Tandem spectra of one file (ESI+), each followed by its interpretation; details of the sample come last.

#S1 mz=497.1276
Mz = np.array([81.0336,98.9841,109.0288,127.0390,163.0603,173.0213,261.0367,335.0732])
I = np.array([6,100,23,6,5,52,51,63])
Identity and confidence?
Ion C15H30O16P+, likely [M+H]+ of C15H29O16P; structure open. Observed at 4.1 min.
Structure candidates for C15H29O16P [M+H]+, most likely first: O=P(O)(OCC(O)CO)OC1C(O)C(O)C(O)C(O)C1OC1OC(CO)C(O)C(O)C1O (in silico): 10%; O=P(O)(OCC(CO)OC1OC(CO)C(O)C(O)C1O)OC1C(O)C(O)C(O)C(O)C1O (in silico): 3%; other: 87%
Peaks: 335.0732 C9H20O11P+ (C6H10O5 lost); 261.0367 C6H14O9P+; 173.0213 C3H10O6P+; 163.0603 C6H11O5+; 127.0390 C6H7O3+; 109.0288 C6H5O2+; 98.9841 H4O4P+; 81.0336 C5H5O+

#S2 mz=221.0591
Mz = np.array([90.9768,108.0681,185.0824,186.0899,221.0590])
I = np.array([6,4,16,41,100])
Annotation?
Ion C10H10ClN4+, likely [M+H]+ of C10H9ClN4; structure open. Observed at 2.4 min.
Structure candidates for C10H9ClN4 [M+H]+, most likely first: 4-N-(6-chloropyridazin-3-yl)benzene-1,4-diamine, Nc1ccc(Nc2ccc(Cl)nn2)cc1: 15%; 4-N-(5-chloropyrimidin-2-yl)benzene-1,4-diamine, Nc1ccc(Nc2ncc(Cl)cn2)cc1: 4%; Nc1ccc(Nc2nccc(Cl)n2)cc1 (in silico): 3%; other: 78%
Peaks: 221.0590 precursor; 186.0899 C10H10N4+•; 185.0824 C10H9N4+ (HCl lost); 108.0681 C6H8N2+•

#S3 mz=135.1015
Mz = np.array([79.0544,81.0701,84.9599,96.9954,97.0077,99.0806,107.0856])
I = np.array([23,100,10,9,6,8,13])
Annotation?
Ion C6H15O3+, likely [M+H]+ of C6H14O3; structure open. Observed at 2.9 min.
Structure candidates for C6H14O3 [M+H]+, most likely first: 1,2,6-Hexanetriol, OCCCCC(O)CO: 35%; 3-methylpentane-1,2,4-triol, CC(O)C(C)C(O)CO: 5%; hexane-1,2,4-triol, CCC(O)CC(O)CO: 5%; Trimethylolpropane, CCC(CO)(CO)CO: 5%; other: 50%
Peaks: 99.0806 C6H11O+ (2 H2O lost); 81.0701 C6H9+ (3 H2O lost)

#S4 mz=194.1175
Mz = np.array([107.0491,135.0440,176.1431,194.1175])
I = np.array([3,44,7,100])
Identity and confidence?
The ion is C11H16NO2+. Observed at 5.9 min.
Peaks: 194.1175 precursor; 135.0440 C8H7O2+ (C3H9N lost); 107.0491 C7H7O+ (C4H9NO lost)

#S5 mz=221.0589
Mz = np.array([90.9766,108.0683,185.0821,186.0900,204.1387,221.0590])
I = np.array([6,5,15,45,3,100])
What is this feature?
Ion C10H10ClN4+, likely [M+H]+ of C10H9ClN4; structure open. Observed at 5.7 min.
Structure candidates for C10H9ClN4 [M+H]+, most likely first: 4-N-(6-chloropyridazin-3-yl)benzene-1,4-diamine, Nc1ccc(Nc2ccc(Cl)nn2)cc1: 15%; 4-N-(5-chloropyrimidin-2-yl)benzene-1,4-diamine, Nc1ccc(Nc2ncc(Cl)cn2)cc1: 4%; Nc1ccc(Nc2nccc(Cl)n2)cc1 (in silico): 3%; other: 78%
Peaks: 221.0590 precursor; 186.0900 C10H10N4+•; 185.0821 C10H9N4+ (HCl lost); 108.0683 C6H8N2+•

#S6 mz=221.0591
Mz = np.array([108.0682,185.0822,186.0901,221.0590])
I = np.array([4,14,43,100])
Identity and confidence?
Ion C10H10ClN4+, likely [M+H]+ of C10H9ClN4; structure open. Observed at 1.9 min.
Structure candidates for C10H9ClN4 [M+H]+, most likely first: 4-N-(6-chloropyridazin-3-yl)benzene-1,4-diamine, Nc1ccc(Nc2ccc(Cl)nn2)cc1: 15%; 4-N-(5-chloropyrimidin-2-yl)benzene-1,4-diamine, Nc1ccc(Nc2ncc(Cl)cn2)cc1: 4%; Nc1ccc(Nc2nccc(Cl)n2)cc1 (in silico): 3%; other: 78%
Peaks: 221.0590 precursor; 186.0901 C10H10N4+•; 185.0822 C10H9N4+ (HCl lost)

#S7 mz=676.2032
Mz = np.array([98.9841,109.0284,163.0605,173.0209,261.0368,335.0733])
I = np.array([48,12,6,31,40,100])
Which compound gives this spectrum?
Precursor ion composition C21H43NO21P+; no structure assigned. Observed at 3.9 min.
Peaks: 335.0733 C9H20O11P+; 261.0368 C6H14O9P+; 173.0209 C3H10O6P+; 163.0605 C6H11O5+; 109.0284 C6H5O2+; 98.9841 H4O4P+

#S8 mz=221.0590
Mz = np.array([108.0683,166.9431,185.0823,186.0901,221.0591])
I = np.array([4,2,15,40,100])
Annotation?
Ion C10H10ClN4+, likely [M+H]+ of C10H9ClN4; structure open. Observed at 2.0 min.
Structure candidates for C10H9ClN4 [M+H]+, most likely first: 4-N-(5-chloropyrimidin-2-yl)benzene-1,4-diamine, Nc1ccc(Nc2ncc(Cl)cn2)cc1: 17%; Nc1ccc(Nc2nccc(Cl)n2)cc1 (in silico): 9%; 4-N-(6-chloropyridazin-3-yl)benzene-1,4-diamine, Nc1ccc(Nc2ccc(Cl)nn2)cc1: 4%; other: 70%
Peaks: 221.0591 precursor; 186.0901 C10H10N4+•; 185.0823 C10H9N4+ (HCl lost)

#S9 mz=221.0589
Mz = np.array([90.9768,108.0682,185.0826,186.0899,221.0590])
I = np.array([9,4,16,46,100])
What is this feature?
Ion C10H10ClN4+, likely [M+H]+ of C10H9ClN4; structure open. Observed at 2.5 min.
Structure candidates for C10H9ClN4 [M+H]+, most likely first: 4-N-(6-chloropyridazin-3-yl)benzene-1,4-diamine, Nc1ccc(Nc2ccc(Cl)nn2)cc1: 15%; 4-N-(5-chloropyrimidin-2-yl)benzene-1,4-diamine, Nc1ccc(Nc2ncc(Cl)cn2)cc1: 4%; Nc1ccc(Nc2nccc(Cl)n2)cc1 (in silico): 3%; other: 78%
Peaks: 221.0590 precursor; 186.0899 C10H10N4+•; 185.0826 C10H9N4+ (HCl lost)

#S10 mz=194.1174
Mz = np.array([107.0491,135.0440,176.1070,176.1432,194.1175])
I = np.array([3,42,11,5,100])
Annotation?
Ion C11H16NO2+, likely [M+H]+ of C11H15NO2; structure open. Observed at 5.7 min.
Structure candidates for C11H15NO2 [M+H]+, most likely first: 2-phenyl-2-(propylamino)acetic acid, CCCNC(C(=O)O)c1ccccc1: 9%; 2-phenyl-2-(trimethylazaniumyl)acetate, C[N+](C)(C)C(C(=O)[O-])c1ccccc1: 7%; other: 84%
Peaks: 194.1175 precursor; 176.1070 C11H14NO+ (H2O lost); 135.0440 C8H7O2+ (C3H9N lost); 107.0491 C7H7O+ (C4H9NO lost)

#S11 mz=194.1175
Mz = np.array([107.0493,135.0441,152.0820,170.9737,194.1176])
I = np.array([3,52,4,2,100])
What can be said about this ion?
The ion is C11H16NO2+. Observed at 3.6 min.
Peaks: 194.1176 precursor; 135.0441 C8H7O2+ (C3H9N lost); 107.0493 C7H7O+ (C4H9NO lost)

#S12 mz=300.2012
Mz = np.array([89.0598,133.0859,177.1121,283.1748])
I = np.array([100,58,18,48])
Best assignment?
Hexaethylene glycol, OCCOCCOCCOCCOCCOCCO; C12H26O7, [M+NH4]+. No standard was run. Observed at 6.2 min.
Structure candidates for C12H26O7 [M+NH4]+, most likely first: Hexaethylene glycol, OCCOCCOCCOCCOCCOCCO: 95%; other: 5%
Peaks: 283.1748 C12H27O7+ (NH3 lost); 133.0859 C6H13O3+ (*CCOCCOCCO); 89.0598 C4H9O2+ (*CCOCCO)

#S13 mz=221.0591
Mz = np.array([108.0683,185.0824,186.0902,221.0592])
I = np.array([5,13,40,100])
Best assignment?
Ion C10H10ClN4+, likely [M+H]+ of C10H9ClN4; structure open. Observed at 1.8 min.
Structure candidates for C10H9ClN4 [M+H]+, most likely first: 4-N-(6-chloropyridazin-3-yl)benzene-1,4-diamine, Nc1ccc(Nc2ccc(Cl)nn2)cc1: 15%; 4-N-(5-chloropyrimidin-2-yl)benzene-1,4-diamine, Nc1ccc(Nc2ncc(Cl)cn2)cc1: 4%; Nc1ccc(Nc2nccc(Cl)n2)cc1 (in silico): 3%; other: 78%
Peaks: 221.0592 precursor; 186.0902 C10H10N4+•; 185.0824 C10H9N4+ (HCl lost); 108.0683 C6H8N2+•

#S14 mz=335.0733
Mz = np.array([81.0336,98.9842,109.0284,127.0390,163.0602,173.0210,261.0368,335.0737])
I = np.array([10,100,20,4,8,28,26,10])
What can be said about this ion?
Ion C9H20O11P+, likely [M+H]+ of C9H19O11P; structure open. Observed at 4.0 min.
Structure candidates for C9H19O11P [M+H]+, most likely first: Glycerylphosphoinositol, O=P(O)(OCC(O)CO)OC1C(O)C(O)C(O)C(O)C1O: 39%; O=P(O)(OCC(O)CO)OC1OC(CO)C(O)C(O)C1O: 4%; O=P(O)(OC(CO)CO)OC1C(O)C(O)C(O)C(O)C1O (in silico): 3%; other: 54%
Peaks: 335.0737 precursor; 261.0368 C6H14O9P+ (C3H6O2 lost); 173.0210 C3H10O6P+ (C6H10O5 lost); 163.0602 C6H11O5+ (C3H9O6P lost); 127.0390 C6H7O3+; 109.0284 C6H5O2+; 98.9842 H4O4P+; 81.0336 C5H5O+

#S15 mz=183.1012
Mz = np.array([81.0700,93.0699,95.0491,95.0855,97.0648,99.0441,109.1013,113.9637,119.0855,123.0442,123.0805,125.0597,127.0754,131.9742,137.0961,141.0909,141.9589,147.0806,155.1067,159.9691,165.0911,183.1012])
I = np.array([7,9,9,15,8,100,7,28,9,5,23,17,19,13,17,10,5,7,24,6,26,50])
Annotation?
The ion is C10H15O3+. Observed at 5.9 min.
Peaks: 183.1012 precursor; 165.0911 C10H13O2+ (H2O lost); 155.1067 C9H15O2+ (CO lost); 147.0806 C10H11O+ (2 H2O lost); 141.0909 C8H13O2+ (C2H2O lost); 137.0961 C9H13O+ (CH2O2 lost); 127.0754 C7H11O2+ (C3H4O lost); 125.0597 C7H9O2+ (C3H6O lost); 123.0805 C8H11O+ (C2H4O2 lost); 123.0442 C7H7O2+ (C3H8O lost); 119.0855 C9H11+ (CH2O2 + H2O lost); 109.1013 C8H13+ (C2H2O3 lost); 99.0441 C5H7O2+ (C5H8O lost); 97.0648 C6H9O+ (C4H6O2 lost); 95.0855 C7H11+ (C3H4O3 lost); 95.0491 C6H7O+ (C4H8O2 lost); 93.0699 C7H9+ (C3H6O3 lost); 81.0700 C6H9+ (C4H6O3 lost)

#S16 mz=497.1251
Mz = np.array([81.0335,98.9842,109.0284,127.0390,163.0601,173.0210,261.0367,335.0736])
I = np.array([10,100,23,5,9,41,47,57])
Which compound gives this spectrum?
Ion C15H30O16P+, likely [M+H]+ of C15H29O16P; structure open. Observed at 4.0 min.
Structure candidates for C15H29O16P [M+H]+, most likely first: O=P(O)(OCC(O)CO)OC1C(O)C(O)C(O)C(O)C1OC1OC(CO)C(O)C(O)C1O (in silico): 10%; O=P(O)(OCC(CO)OC1OC(CO)C(O)C(O)C1O)OC1C(O)C(O)C(O)C(O)C1O (in silico): 3%; other: 87%
Peaks: 335.0736 C9H20O11P+ (C6H10O5 lost); 261.0367 C6H14O9P+; 173.0210 C3H10O6P+; 163.0601 C6H11O5+; 127.0390 C6H7O3+; 109.0284 C6H5O2+; 98.9842 H4O4P+; 81.0335 C5H5O+

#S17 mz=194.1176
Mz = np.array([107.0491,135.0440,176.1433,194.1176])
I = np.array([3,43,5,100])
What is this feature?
The ion is C11H16NO2+. Observed at 6.0 min.
Peaks: 194.1176 precursor; 135.0440 C8H7O2+ (C3H9N lost); 107.0491 C7H7O+ (C4H9NO lost)

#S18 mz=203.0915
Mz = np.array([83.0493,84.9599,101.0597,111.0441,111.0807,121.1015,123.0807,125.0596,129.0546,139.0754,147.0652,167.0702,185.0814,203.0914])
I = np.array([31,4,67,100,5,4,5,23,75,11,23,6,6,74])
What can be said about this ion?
Ion C9H15O5+, likely [M+H]+ of C9H14O5; structure open. Observed at 6.0 min.
Structure candidates, most likely first: 6-(2,3-dihydroxypropoxy)-6-oxohexanoic acid, O=C(O)CCCCC(=O)OCC(O)CO as [M+H-H2O]+: 9%; 6-(oxiran-2-ylmethoxy)-6-oxohexanoic acid, O=C(O)CCCCC(=O)OCC1CO1 as [M+H]+: 3%; O=C1CCCCC(=O)OCC(O)CO1 as [M+H]+ (in silico): 3%; other: 85%
Peaks: 203.0914 precursor; 185.0814 C9H13O4+ (H2O lost); 167.0702 C9H11O3+ (2 H2O lost); 147.0652 C6H11O4+ (C3H4O lost); 139.0754 C8H11O2+ (CH2O2 + H2O lost); 129.0546 C6H9O3+ (C3H6O2 lost); 125.0596 C7H9O2+ (C2H6O3 lost); 123.0807 C8H11O+ (CH4O4 lost); 111.0807 C7H11O+ (C2H4O4 lost); 111.0441 C6H7O2+ (C3H8O3 lost); 101.0597 C5H9O2+ (C4H6O3 lost); 83.0493 C5H7O+ (C4H8O4 lost)

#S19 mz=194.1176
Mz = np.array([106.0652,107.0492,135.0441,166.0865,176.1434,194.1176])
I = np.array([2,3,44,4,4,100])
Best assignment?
The ion is C11H16NO2+. Observed at 6.1 min.
Peaks: 194.1176 precursor; 166.0865 C9H12NO2+ (C2H4 lost); 135.0441 C8H7O2+ (C3H9N lost); 107.0492 C7H7O+ (C4H9NO lost); 106.0652 C7H8N+ (C4H8O2 lost)

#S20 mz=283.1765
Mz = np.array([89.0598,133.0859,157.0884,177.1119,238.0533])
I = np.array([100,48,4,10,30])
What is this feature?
Neutral formula C12H26O7 ([M+H]+); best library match Hexaethylene glycol, SMILES OCCOCCOCCOCCOCCOCCO. Stereochemistry is not determined. Observed at 6.2 min.
Peaks: 177.1119 C8H17O4+ (*CCOCCOCCOCCO); 133.0859 C6H13O3+ (*CCOCCOCCO); 89.0598 C4H9O2+ (*CCOCCO)

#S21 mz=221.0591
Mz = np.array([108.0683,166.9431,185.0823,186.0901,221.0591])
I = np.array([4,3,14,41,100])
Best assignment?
Ion C10H10ClN4+, likely [M+H]+ of C10H9ClN4; structure open. Observed at 2.1 min.
Structure candidates for C10H9ClN4 [M+H]+, most likely first: 4-N-(6-chloropyridazin-3-yl)benzene-1,4-diamine, Nc1ccc(Nc2ccc(Cl)nn2)cc1: 15%; 4-N-(5-chloropyrimidin-2-yl)benzene-1,4-diamine, Nc1ccc(Nc2ncc(Cl)cn2)cc1: 4%; Nc1ccc(Nc2nccc(Cl)n2)cc1 (in silico): 3%; other: 78%
Peaks: 221.0591 precursor; 186.0901 C10H10N4+•; 185.0823 C10H9N4+ (HCl lost); 108.0683 C6H8N2+•

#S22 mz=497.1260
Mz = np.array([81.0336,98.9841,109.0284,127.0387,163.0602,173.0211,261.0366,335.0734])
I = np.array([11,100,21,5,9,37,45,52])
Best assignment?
Ion C15H30O16P+, likely [M+H]+ of C15H29O16P; structure open. Observed at 3.9 min.
Structure candidates for C15H29O16P [M+H]+, most likely first: O=P(O)(OCC(O)CO)OC1C(O)C(O)C(O)C(O)C1OC1OC(CO)C(O)C(O)C1O (in silico): 10%; O=P(O)(OCC(CO)OC1OC(CO)C(O)C(O)C1O)OC1C(O)C(O)C(O)C(O)C1O (in silico): 3%; other: 87%
Peaks: 335.0734 C9H20O11P+ (C6H10O5 lost); 261.0366 C6H14O9P+; 173.0211 C3H10O6P+; 163.0602 C6H11O5+; 127.0387 C6H7O3+; 109.0284 C6H5O2+; 98.9841 H4O4P+; 81.0336 C5H5O+

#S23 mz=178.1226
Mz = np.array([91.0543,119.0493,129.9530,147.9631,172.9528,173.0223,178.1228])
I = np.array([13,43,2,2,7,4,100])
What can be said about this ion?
The ion is C11H16NO+. Observed at 5.2 min.
Structure candidates for C11H16NO [M]+, most likely first: trimethyl(phenacyl)azanium, C[N+](C)(C)CC(=O)c1ccccc1: 39%; other: 61%
Peaks: 178.1228 precursor; 119.0493 C8H7O+ (C3H9N lost); 91.0543 C7H7+ (C4H9NO lost)

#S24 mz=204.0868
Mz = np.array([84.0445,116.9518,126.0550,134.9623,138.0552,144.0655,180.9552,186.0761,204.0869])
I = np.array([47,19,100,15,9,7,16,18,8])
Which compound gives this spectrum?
The ion is C8H14NO5+. Observed at 1.8 min.
Peaks: 204.0869 precursor; 186.0761 C8H12NO4+ (H2O lost); 144.0655 C6H10NO3+ (C2H4O2 lost); 138.0552 C7H8NO2+ (CH6O3 lost); 126.0550 C6H8NO2+ (C2H6O3 lost); 84.0445 C4H6NO+ (C4H8O4 lost)

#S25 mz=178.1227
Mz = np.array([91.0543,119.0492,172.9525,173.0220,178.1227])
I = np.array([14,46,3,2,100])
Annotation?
The ion is C11H16NO+. Observed at 5.3 min.
Structure candidates for C11H16NO [M]+, most likely first: trimethyl(phenacyl)azanium, C[N+](C)(C)CC(=O)c1ccccc1: 39%; other: 61%
Peaks: 178.1227 precursor; 119.0492 C8H7O+ (C3H9N lost); 91.0543 C7H7+ (C4H9NO lost)
